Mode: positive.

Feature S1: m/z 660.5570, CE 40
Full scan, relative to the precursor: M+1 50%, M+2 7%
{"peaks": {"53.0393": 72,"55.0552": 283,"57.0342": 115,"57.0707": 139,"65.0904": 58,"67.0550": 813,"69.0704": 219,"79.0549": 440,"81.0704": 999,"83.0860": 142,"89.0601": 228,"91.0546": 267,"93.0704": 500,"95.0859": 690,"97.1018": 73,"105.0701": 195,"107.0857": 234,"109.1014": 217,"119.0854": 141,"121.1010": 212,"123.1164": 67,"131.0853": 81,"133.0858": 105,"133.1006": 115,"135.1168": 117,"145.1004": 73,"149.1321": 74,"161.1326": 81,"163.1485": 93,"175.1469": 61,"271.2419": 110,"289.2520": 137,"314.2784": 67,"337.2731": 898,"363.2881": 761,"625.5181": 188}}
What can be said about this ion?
DG 18:2_20:3, C41H70O5, [M+NH4]+; diacylglycerol by its class-specific fragments. Chain lengths come from the fragments; sn-positions and double-bond positions are open. Elutes at 10.7 min.

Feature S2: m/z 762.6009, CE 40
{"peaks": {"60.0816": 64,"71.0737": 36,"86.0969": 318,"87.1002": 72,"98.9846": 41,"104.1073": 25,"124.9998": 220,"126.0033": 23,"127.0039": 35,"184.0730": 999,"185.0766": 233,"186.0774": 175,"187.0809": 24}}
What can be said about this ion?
[M+H]+ of PC 34:0, C42H84NO8P. Confidence 0.94. Elutes at 11.2 min.

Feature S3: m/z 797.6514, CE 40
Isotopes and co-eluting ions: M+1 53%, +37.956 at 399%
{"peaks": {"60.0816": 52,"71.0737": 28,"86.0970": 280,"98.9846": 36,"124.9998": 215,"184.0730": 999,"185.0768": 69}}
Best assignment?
Peaks explained: 184.0730 C5H15NO4P+, 124.9998 C2H6O4P+, 86.0970 C5H12N+, 60.0816 C3H10N+. The ion is C46H90N2O6P+. Likely class: Sphingolipids. Confidence 0.98. Elutes at 10.2 min.

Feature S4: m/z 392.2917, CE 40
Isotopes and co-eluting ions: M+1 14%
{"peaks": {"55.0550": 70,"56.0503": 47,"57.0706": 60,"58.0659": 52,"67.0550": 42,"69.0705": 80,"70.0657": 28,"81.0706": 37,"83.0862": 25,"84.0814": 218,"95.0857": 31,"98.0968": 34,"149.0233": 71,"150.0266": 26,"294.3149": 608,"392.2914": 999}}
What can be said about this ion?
The ion is C20H43NO4P+. Confidence 0.95. Elutes at 10.3 min.

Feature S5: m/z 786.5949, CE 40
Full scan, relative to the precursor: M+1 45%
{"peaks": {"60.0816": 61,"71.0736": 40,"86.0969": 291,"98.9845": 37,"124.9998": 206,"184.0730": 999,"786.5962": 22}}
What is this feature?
The ion is C44H85NO8P+. Likely class: Glycerophospholipids. Confidence 1.00. Elutes at 9.6 min.

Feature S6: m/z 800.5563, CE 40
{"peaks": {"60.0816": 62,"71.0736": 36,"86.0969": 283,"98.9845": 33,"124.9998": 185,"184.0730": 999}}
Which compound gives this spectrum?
The ion is C45H80NNaO7P+. Likely class: Glycerophospholipids. Another ion of the same compound would help confirm this. Confidence 0.98. Elutes at 11.2 min.

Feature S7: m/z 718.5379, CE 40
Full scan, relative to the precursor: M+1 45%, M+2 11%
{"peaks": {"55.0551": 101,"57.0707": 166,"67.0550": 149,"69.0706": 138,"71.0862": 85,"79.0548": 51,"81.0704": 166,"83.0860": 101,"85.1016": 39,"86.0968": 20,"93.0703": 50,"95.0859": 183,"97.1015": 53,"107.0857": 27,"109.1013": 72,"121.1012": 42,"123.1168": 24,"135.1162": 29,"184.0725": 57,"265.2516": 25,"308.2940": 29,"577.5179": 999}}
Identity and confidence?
The ion is C39H77NO8P+. Likely class: Glycerophospholipids. Confidence 1.00. Elutes at 9.6 min.

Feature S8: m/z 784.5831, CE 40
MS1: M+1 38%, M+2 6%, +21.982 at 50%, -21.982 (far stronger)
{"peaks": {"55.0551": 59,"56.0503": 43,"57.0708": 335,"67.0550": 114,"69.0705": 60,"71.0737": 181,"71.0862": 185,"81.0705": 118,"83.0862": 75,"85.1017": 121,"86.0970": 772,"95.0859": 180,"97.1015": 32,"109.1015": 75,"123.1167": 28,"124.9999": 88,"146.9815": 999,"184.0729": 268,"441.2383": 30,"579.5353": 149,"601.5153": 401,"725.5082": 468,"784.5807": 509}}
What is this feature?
Tentative: PC 34:0 (C42H84NO8P, [M+Na]+). Belongs to phosphatidylcholine. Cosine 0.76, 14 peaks. Elutes at 11.6 min.

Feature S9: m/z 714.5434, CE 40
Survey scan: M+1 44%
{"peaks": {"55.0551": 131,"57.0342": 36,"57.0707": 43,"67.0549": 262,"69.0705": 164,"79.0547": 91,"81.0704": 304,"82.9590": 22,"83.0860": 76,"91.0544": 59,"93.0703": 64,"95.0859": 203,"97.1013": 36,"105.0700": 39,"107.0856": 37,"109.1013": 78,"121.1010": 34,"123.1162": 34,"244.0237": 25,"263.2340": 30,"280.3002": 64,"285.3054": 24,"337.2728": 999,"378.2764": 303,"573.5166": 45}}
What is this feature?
Fragments: 337.2728 C21H37O3+, 81.0704 C6H9+. The ion is C40H77NO7P+. Likely class: Glycerophospholipids. Confidence 0.98. Elutes at 10.1 min.

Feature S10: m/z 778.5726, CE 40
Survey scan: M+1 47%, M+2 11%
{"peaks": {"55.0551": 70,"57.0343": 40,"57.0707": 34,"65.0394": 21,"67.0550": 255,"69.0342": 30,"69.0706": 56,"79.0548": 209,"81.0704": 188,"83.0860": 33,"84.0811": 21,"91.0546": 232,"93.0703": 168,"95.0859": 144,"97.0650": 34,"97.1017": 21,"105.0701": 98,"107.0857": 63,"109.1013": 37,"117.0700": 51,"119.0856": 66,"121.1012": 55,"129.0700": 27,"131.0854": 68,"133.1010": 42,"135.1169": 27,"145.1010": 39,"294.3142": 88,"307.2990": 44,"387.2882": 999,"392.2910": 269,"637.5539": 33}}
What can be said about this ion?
Fragments: 387.2882 C25H39O3+, 91.0546 C7H7+, 79.0548 C6H7+, 67.0550 C5H7+. The ion is C45H81NO7P+. Likely class: Glycerophospholipids. Confidence 1.00. Elutes at 11.4 min.

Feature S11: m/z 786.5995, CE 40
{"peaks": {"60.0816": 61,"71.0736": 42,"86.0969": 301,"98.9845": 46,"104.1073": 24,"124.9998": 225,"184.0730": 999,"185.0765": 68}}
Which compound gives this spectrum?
Fragments: 184.0730 C5H15NO4P+, 124.9998 C2H6O4P+, 98.9845 H4O4P+, 86.0969 C5H12N+, 60.0816 C3H10N+. The ion is C44H85NO8P+. Likely class: Glycerophospholipids. Confidence 1.00. Elutes at 11.2 min.

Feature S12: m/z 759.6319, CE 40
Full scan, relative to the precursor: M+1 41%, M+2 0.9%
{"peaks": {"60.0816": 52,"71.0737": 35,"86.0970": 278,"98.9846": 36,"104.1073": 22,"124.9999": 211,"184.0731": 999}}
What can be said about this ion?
Fragments: 184.0731 C5H15NO4P+, 124.9999 C2H6O4P+, 86.0970 C5H12N+. [M+H]+ of SM 38:1;O2, C43H87N2O6P. Confidence 0.95. Elutes at 11.3 min.

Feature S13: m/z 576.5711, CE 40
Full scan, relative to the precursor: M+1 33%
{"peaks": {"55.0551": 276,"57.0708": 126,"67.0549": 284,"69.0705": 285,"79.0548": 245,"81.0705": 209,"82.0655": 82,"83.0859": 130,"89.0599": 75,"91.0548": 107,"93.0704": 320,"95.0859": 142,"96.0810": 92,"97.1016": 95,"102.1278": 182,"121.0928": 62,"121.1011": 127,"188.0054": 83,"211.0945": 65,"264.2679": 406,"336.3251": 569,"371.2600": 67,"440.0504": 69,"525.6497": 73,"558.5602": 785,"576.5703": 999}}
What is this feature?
Main product ions: 558.5602 C38H72NO+, 336.3251 C22H42NO+. Cer 18:1;O2/20:0, C38H75NO3, [M+H-H2O]+; ceramide by its class-specific fragments. Double-bond positions are not determined. Elutes at 11.3 min.

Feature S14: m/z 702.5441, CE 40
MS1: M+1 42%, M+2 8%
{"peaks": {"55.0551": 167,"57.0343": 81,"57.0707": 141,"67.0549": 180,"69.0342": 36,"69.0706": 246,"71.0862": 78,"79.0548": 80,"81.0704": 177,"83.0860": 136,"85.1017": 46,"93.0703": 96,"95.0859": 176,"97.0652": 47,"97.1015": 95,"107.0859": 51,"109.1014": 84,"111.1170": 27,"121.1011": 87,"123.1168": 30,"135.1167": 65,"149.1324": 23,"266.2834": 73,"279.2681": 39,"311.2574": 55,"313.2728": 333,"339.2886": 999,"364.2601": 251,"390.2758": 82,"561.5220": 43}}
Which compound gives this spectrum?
Fragment formulas: 364.2601 C18H39NO4P+, 339.2886 C21H39O3+, 313.2728 C19H37O3+, 69.0706 C5H9+. The ion is C39H77NO7P+. Likely class: Glycerophospholipids. Confidence 0.99. Elutes at 11.0 min.

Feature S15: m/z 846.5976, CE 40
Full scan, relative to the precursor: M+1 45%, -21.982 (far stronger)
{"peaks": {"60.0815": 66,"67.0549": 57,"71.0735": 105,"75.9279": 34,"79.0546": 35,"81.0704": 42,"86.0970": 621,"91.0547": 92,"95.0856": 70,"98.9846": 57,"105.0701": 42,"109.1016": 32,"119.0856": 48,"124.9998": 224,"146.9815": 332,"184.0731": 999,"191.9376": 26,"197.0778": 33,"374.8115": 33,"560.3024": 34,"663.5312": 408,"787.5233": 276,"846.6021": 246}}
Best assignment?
The ion is C47H86NNaO8P+. Likely class: Glycerophospholipids. Confidence 0.92. Elutes at 10.6 min.

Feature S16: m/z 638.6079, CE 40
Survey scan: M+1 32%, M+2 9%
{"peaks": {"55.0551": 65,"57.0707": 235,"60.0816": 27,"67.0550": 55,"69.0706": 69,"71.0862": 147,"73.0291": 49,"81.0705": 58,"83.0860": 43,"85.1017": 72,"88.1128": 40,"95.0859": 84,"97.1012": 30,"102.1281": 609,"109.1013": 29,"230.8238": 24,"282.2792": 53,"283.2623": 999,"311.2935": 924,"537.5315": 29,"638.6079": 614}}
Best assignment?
The ion is C40H80NO4+. Confidence 0.95. Elutes at 9.7 min.

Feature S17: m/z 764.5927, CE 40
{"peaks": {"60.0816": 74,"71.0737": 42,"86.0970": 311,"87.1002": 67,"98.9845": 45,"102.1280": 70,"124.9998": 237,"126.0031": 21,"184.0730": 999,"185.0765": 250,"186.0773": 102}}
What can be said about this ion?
The ion is C43H84NNaO6P+. Another ion of the same compound would help confirm this. Confidence 0.93. Elutes at 11.5 min.

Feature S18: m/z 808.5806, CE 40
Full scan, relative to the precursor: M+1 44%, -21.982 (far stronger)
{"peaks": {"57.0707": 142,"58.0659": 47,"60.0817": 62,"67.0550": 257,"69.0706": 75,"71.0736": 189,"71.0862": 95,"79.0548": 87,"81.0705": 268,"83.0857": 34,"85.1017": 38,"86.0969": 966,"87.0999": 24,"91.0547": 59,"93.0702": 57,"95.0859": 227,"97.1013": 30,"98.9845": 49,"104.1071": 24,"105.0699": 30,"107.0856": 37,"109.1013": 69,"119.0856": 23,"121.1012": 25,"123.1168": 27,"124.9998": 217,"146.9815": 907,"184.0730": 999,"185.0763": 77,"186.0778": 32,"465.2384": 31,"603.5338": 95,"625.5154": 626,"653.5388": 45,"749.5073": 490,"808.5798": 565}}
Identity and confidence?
Ion formula probably C44H84NNaO8P+. Confidence 0.52. Elutes at 9.6 min.

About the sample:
Organism: Mus musculus
Acquired on: Thermo Q Exactive Plus Orbitrap
Genotype: Fgf21 floxed control (wild type)
Material: heart
Treatment: sham surgery (control)
Time: 3 days post-surgery
Method: positive ion mode, reversed phase C18
Run details: sample source: Heart
Study: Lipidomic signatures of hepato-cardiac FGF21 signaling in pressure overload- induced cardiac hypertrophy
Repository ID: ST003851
